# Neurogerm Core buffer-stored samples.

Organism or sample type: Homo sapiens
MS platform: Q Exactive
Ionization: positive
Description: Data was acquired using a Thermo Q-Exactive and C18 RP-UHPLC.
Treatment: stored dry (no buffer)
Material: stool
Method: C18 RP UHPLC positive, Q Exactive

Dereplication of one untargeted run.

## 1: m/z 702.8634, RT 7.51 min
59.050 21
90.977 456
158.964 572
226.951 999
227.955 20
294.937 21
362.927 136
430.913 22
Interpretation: No confident match or formula.

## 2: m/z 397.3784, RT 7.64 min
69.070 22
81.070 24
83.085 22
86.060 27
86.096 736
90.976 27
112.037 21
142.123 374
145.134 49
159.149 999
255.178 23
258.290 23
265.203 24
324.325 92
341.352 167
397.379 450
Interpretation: Likely formula C24H48N2O2 ([M+H]+, ion C24H49N2O2+). Estimated probability 0.97.
Peak assignments: m/z 397.379 C24H49N2O2+ (precursor); m/z 341.352 C21H45N2O+ loss of C3H4O; m/z 324.325 C21H42NO+ loss of C3H7NO; m/z 159.149 C8H19N2O+; m/z 145.134 C7H17N2O+; m/z 142.123 C8H16NO+; m/z 86.096 C5H12N+
Candidates for C24H48N2O2 [M+H]+, with the chance of each: 13% CCCCCCCCCCCCCCCC(=O)NCCCCCNC(=O)CC (in silico); 87% something else

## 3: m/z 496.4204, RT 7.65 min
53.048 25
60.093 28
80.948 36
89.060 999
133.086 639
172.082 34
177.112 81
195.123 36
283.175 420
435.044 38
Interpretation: Likely formula C26H54O7 ([M+NH4]+, ion C26H58NO7+). Class: Organooxygen compounds. Estimated probability 0.91.
Peak assignments: m/z 283.175 C12H27O7+
Candidates for C26H54O7 [M+NH4]+, with the chance of each: 30% 3,6,9,12,15,18-Hexaoxadotriacontan-1-ol, CCCCCCCCCCCCCCOCCOCCOCCOCCOCCOCCO; 7% CCCCCCCCCCCCC(C)OCCOCCOCCOCCOCCOCCO (in silico); 63% something else

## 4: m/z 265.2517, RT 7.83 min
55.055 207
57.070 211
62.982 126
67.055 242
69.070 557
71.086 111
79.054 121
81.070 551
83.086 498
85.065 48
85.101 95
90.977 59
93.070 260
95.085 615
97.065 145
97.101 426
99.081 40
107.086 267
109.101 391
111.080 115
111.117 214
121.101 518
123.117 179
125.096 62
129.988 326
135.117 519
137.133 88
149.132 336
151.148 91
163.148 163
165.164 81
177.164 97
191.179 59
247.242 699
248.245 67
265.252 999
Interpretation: Ion formula C18H33O+; adduct and structure open. Class: Fatty Acyls. Estimated probability 1.00.
Peak assignments: m/z 265.252 C18H33O+ (precursor); m/z 247.242 C18H31+ loss of H2O; m/z 191.179 C14H23+ loss of C4H10O; m/z 177.164 C13H21+ loss of C5H12O; m/z 165.164 C12H21+; m/z 163.148 C12H19+; m/z 151.148 C11H19+; m/z 149.132 C11H17+; m/z 137.133 C10H17+; m/z 135.117 C10H15+; m/z 125.096 C8H13O+; m/z 123.117 C9H15+; m/z 121.101 C9H13+; m/z 111.117 C8H15+; m/z 111.080 C7H11O+; m/z 109.101 C8H13+; m/z 107.086 C8H11+; m/z 99.081 C6H11O+; m/z 97.101 C7H13+; m/z 97.065 C6H9O+; m/z 95.085 C7H11+; m/z 93.070 C7H9+; m/z 85.101 C6H13+; m/z 85.065 C5H9O+; m/z 83.086 C6H11+; m/z 81.070 C6H9+; m/z 79.054 C6H7+; m/z 71.086 C5H11+; m/z 69.070 C5H9+; m/z 67.055 C5H7+; m/z 57.070 C4H9+; m/z 55.055 C4H7+

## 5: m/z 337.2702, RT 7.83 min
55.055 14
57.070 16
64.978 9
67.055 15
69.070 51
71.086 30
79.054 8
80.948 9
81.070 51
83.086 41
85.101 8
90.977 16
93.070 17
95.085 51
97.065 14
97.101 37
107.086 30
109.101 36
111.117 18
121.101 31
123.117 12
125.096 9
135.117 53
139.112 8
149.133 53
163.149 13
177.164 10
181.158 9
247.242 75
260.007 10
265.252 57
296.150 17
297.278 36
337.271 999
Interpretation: Likely formula C19H38O3 ([M+Na]+, ion C19H38NaO3+). Class: Fatty Acyls. Another ion of the same compound would help confirm this. Estimated probability 0.92.
Peak assignments: m/z 337.271 C19H38NaO3+ (precursor); m/z 297.278 C19H37O2+ loss of HNaO; m/z 265.252 C18H33O+ loss of CH5NaO2; m/z 247.242 C18H31+ loss of CH7NaO3; m/z 181.158 C12H21O+; m/z 177.164 C13H21+; m/z 163.149 C12H19+; m/z 149.133 C11H17+; m/z 139.112 C9H15O+; m/z 135.117 C10H15+; m/z 125.096 C8H13O+; m/z 123.117 C9H15+; m/z 121.101 C9H13+; m/z 111.117 C8H15+; m/z 109.101 C8H13+; m/z 107.086 C8H11+; m/z 97.101 C7H13+; m/z 97.065 C6H9O+; m/z 95.085 C7H11+; m/z 93.070 C7H9+; m/z 85.101 C6H13+; m/z 83.086 C6H11+; m/z 81.070 C6H9+; m/z 79.054 C6H7+; m/z 71.086 C5H11+; m/z 69.070 C5H9+; m/z 67.055 C5H7+; m/z 57.070 C4H9+; m/z 55.055 C4H7+

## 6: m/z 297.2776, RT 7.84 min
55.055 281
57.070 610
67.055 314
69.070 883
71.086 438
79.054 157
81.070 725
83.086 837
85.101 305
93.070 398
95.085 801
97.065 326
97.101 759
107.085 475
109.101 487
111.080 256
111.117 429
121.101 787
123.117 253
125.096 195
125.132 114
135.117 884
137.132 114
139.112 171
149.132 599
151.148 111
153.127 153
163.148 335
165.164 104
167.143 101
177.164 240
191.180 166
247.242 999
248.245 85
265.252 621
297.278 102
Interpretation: Ion formula C19H37O2+; adduct and structure open. Class: Fatty Acyls. Estimated probability 1.00.
Peak assignments: m/z 297.278 C19H37O2+ (precursor); m/z 265.252 C18H33O+ loss of CH4O; m/z 247.242 C18H31+ loss of CH6O2; m/z 167.143 C11H19O+; m/z 165.164 C12H21+; m/z 163.148 C12H19+; m/z 153.127 C10H17O+; m/z 151.148 C11H19+; m/z 149.132 C11H17+; m/z 139.112 C9H15O+; m/z 137.132 C10H17+; m/z 135.117 C10H15+; m/z 125.132 C9H17+; m/z 125.096 C8H13O+; m/z 123.117 C9H15+; m/z 121.101 C9H13+; m/z 111.117 C8H15+; m/z 111.080 C7H11O+; m/z 109.101 C8H13+; m/z 107.085 C8H11+; m/z 97.101 C7H13+; m/z 97.065 C6H9O+; m/z 95.085 C7H11+; m/z 93.070 C7H9+; m/z 85.101 C6H13+; m/z 83.086 C6H11+; m/z 81.070 C6H9+; m/z 79.054 C6H7+; m/z 71.086 C5H11+; m/z 69.070 C5H9+; m/z 67.055 C5H7+; m/z 57.070 C4H9+; m/z 55.055 C4H7+

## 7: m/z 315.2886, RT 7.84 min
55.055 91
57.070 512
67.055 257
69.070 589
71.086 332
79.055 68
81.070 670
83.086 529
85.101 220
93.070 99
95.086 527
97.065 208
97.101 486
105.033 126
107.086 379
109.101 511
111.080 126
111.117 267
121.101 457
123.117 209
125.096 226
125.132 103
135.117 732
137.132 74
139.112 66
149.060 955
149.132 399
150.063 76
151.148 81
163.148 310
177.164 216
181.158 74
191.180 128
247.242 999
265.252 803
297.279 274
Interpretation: Likely formula C19H38O3 ([M+H]+, ion C19H39O3+). Class: Fatty Acyls. Estimated probability 0.97.
Peak assignments: m/z 297.279 C19H37O2+ loss of H2O; m/z 265.252 C18H33O+ loss of CH6O2; m/z 247.242 C18H31+ loss of CH8O3; m/z 163.148 C12H19+; m/z 151.148 C11H19+; m/z 149.132 C11H17+; m/z 139.112 C9H15O+; m/z 137.132 C10H17+; m/z 135.117 C10H15+; m/z 125.132 C9H17+; m/z 125.096 C8H13O+; m/z 123.117 C9H15+; m/z 121.101 C9H13+; m/z 111.117 C8H15+; m/z 111.080 C7H11O+; m/z 109.101 C8H13+; m/z 107.086 C8H11+; m/z 97.101 C7H13+; m/z 97.065 C6H9O+; m/z 95.086 C7H11+; m/z 93.070 C7H9+; m/z 85.101 C6H13+; m/z 83.086 C6H11+; m/z 81.070 C6H9+; m/z 79.055 C6H7+; m/z 71.086 C5H11+; m/z 69.070 C5H9+; m/z 67.055 C5H7+; m/z 57.070 C4H9+; m/z 55.055 C4H7+
Candidates for C19H38O3 [M+H]+, with the chance of each: 6% methyl 8-hydroxyoctadecanoate, CCCCCCCCCCC(O)CCCCCCC(=O)OC; 4% methyl (9R)-9-hydroxyoctadecanoate, CCCCCCCCCC(O)CCCCCCCC(=O)OC; 3% methyl 13-hydroxyoctadecanoate, CCCCCC(O)CCCCCCCCCCCC(=O)OC; 3% Octadecanoic acid, 7-hydroxy-, methyl ester, CCCCCCCCCCCC(O)CCCCCC(=O)OC; 84% something else

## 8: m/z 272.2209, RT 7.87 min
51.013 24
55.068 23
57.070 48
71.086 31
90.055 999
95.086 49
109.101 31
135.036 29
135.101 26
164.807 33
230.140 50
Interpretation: Likely formula C15H29NO3 ([M+H]+, ion C15H30NO3+). Class: Carboxylic acids and derivatives. Estimated probability 0.96.
Peak assignments: m/z 95.086 C7H11+; m/z 90.055 C3H8NO2+; m/z 57.070 C4H9+
Candidates for C15H29NO3 [M+H]+, with the chance of each: 7% 2-(dodecanoylamino)propanoic acid, CCCCCCCCCCCC(=O)NC(C)C(=O)O; 6% N-Dodecanoyl-N-methylglycine, CCCCCCCCCCCC(=O)N(C)CC(=O)O; 87% something else

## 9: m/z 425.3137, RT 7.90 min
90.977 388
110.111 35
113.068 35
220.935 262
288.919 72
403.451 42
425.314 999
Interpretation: No confident match or formula.

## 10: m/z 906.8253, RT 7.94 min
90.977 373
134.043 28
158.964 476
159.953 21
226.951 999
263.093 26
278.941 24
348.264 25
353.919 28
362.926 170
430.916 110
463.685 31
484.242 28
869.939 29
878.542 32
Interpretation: No annotation.

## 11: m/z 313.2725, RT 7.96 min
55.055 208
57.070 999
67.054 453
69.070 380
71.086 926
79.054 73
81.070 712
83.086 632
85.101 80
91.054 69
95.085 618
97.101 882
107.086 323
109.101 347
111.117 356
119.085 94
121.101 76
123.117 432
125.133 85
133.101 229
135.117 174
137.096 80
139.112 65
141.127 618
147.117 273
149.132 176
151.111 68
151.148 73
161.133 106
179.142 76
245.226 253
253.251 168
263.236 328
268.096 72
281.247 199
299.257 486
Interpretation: Ion formula C19H37O3+; adduct and structure open. Class: Fatty Acyls. Estimated probability 1.00.
Peak assignments: m/z 299.257 C18H35O3+ loss of CH2; m/z 281.247 C18H33O2+ loss of CH4O; m/z 263.236 C18H31O+ loss of CH6O2; m/z 253.251 C17H33O+ loss of C2H4O2; m/z 245.226 C18H29+ loss of CH8O3; m/z 161.133 C12H17+; m/z 151.148 C11H19+; m/z 149.132 C11H17+; m/z 147.117 C11H15+; m/z 141.127 C9H17O+; m/z 139.112 C9H15O+; m/z 137.096 C9H13O+; m/z 135.117 C10H15+; m/z 133.101 C10H13+; m/z 125.133 C9H17+; m/z 123.117 C9H15+; m/z 121.101 C9H13+; m/z 119.085 C9H11+; m/z 111.117 C8H15+; m/z 109.101 C8H13+; m/z 107.086 C8H11+; m/z 97.101 C7H13+; m/z 95.085 C7H11+; m/z 91.054 C7H7+; m/z 85.101 C6H13+; m/z 83.086 C6H11+; m/z 81.070 C6H9+; m/z 79.054 C6H7+; m/z 71.086 C5H11+; m/z 69.070 C5H9+; m/z 67.054 C5H7+; m/z 57.070 C4H9+; m/z 55.055 C4H7+

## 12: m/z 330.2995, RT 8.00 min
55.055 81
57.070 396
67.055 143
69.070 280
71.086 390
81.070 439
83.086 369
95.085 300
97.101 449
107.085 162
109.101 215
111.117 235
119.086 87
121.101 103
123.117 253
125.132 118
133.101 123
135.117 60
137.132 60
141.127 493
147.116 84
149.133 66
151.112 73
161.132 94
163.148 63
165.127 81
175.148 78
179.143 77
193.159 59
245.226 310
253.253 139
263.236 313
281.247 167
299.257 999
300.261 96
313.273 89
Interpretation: Ion formula C19H40NO3+; adduct and structure open. Class: Fatty Acyls. Estimated probability 1.00.
Peak assignments: m/z 313.273 C19H37O3+ loss of NH3; m/z 299.257 C18H35O3+ loss of CH5N; m/z 281.247 C18H33O2+ loss of CH7NO; m/z 263.236 C18H31O+ loss of CH9NO2; m/z 253.253 C17H33O+ loss of C2H7NO2; m/z 245.226 C18H29+ loss of CH11NO3; m/z 179.143 C12H19O+; m/z 175.148 C13H19+; m/z 165.127 C11H17O+; m/z 163.148 C12H19+; m/z 161.132 C12H17+; m/z 151.112 C10H15O+; m/z 149.133 C11H17+; m/z 147.116 C11H15+; m/z 141.127 C9H17O+; m/z 137.132 C10H17+; m/z 135.117 C10H15+; m/z 133.101 C10H13+; m/z 125.132 C9H17+; m/z 123.117 C9H15+; m/z 121.101 C9H13+; m/z 119.086 C9H11+; m/z 111.117 C8H15+; m/z 109.101 C8H13+; m/z 107.085 C8H11+; m/z 97.101 C7H13+; m/z 95.085 C7H11+; m/z 83.086 C6H11+; m/z 81.070 C6H9+; m/z 71.086 C5H11+; m/z 69.070 C5H9+; m/z 67.055 C5H7+; m/z 57.070 C4H9+; m/z 55.055 C4H7+

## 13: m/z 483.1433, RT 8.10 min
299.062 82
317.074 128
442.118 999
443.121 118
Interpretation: Ion formula C22H22F2N4NaO5+; adduct and structure open. Another ion of the same compound would help confirm this. Estimated probability 0.93.

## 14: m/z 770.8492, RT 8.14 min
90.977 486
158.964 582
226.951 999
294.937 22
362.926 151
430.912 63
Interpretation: Not annotated.

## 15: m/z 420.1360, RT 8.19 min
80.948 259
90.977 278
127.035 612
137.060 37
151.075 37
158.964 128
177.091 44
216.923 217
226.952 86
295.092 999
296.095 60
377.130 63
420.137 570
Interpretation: [M+H]+ of C20H19F2N3O5: Dolutegravir, CC1CCOC2Cn3cc(C(=O)NCc4ccc(F)cc4F)c(=O)c(O)c3C(=O)N12, or an isomer much like it. Class: Pyridines and derivatives. Estimated probability 1.00.
Peak assignments: m/z 420.137 C20H20F2N3O5+ (precursor); m/z 377.130 C19H19F2N2O4+ loss of HNCO; m/z 295.092 C19H13F2O+
Candidates for C20H19F2N3O5 [M+H]+, with the chance of each: 43% Dolutegravir, CC1CCOC2Cn3cc(C(=O)NCc4ccc(F)cc4F)c(=O)c(O)c3C(=O)N12; 4% COc1c2n(cc(C(=O)NCc3ccc(F)cc3F)c1=O)CC1OCC(C)N1C2=O; 53% something else

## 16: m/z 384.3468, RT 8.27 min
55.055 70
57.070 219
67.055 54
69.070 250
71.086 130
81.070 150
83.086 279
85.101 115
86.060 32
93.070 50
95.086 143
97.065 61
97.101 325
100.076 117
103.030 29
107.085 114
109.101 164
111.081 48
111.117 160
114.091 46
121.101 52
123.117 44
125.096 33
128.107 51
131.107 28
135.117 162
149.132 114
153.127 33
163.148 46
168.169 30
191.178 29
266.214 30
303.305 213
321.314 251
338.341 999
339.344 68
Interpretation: Likely formula C23H45NO3 ([M+H]+, ion C23H46NO3+). Estimated probability 0.94.
Peak assignments: m/z 338.341 C22H44NO+ loss of CH2O2; m/z 321.314 C22H41O+ loss of CH5NO2; m/z 303.305 C22H39+ loss of CH7NO3; m/z 163.148 C12H19+; m/z 149.132 C11H17+; m/z 135.117 C10H15+; m/z 128.107 C7H14NO+; m/z 123.117 C9H15+; m/z 121.101 C9H13+; m/z 114.091 C6H12NO+; m/z 111.117 C8H15+; m/z 111.081 C7H11O+; m/z 109.101 C8H13+; m/z 107.085 C8H11+; m/z 100.076 C5H10NO+; m/z 97.101 C7H13+; m/z 97.065 C6H9O+; m/z 95.086 C7H11+; m/z 93.070 C7H9+; m/z 85.101 C6H13+; m/z 83.086 C6H11+; m/z 81.070 C6H9+; m/z 71.086 C5H11+; m/z 69.070 C5H9+; m/z 67.055 C5H7+; m/z 57.070 C4H9+; m/z 55.055 C4H7+
Candidates for C23H45NO3 [M+H]+, with the chance of each: 14% 23-amino-23-oxotricosanoic acid, NC(=O)CCCCCCCCCCCCCCCCCCCCCC(=O)O; 86% something else

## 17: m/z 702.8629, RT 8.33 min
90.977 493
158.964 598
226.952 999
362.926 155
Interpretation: No annotation.

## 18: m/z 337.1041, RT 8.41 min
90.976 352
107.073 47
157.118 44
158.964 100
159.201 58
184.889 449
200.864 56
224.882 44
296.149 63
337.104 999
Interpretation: No annotation.

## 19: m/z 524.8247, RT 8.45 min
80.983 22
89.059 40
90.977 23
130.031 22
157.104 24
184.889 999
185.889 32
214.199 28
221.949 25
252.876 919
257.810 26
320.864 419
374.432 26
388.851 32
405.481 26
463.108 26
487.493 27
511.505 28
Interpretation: Unassigned.

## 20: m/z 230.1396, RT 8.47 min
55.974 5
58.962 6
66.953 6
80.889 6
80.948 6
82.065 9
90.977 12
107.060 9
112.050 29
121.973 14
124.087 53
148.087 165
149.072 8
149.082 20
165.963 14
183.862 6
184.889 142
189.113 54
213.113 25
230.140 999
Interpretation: Ion formula C12H16N5+; adduct and structure open. Estimated probability 0.94.
Peak assignments: m/z 230.140 C12H16N5+ (precursor); m/z 213.113 C12H13N4+ loss of NH3; m/z 189.113 C10H13N4+ loss of C2H3N; m/z 149.082 C7H9N4+ loss of C5H7N; m/z 148.087 C8H10N3+ loss of C4H6N2; m/z 124.087 C6H10N3+; m/z 107.060 C6H7N2+; m/z 82.065 C5H8N+
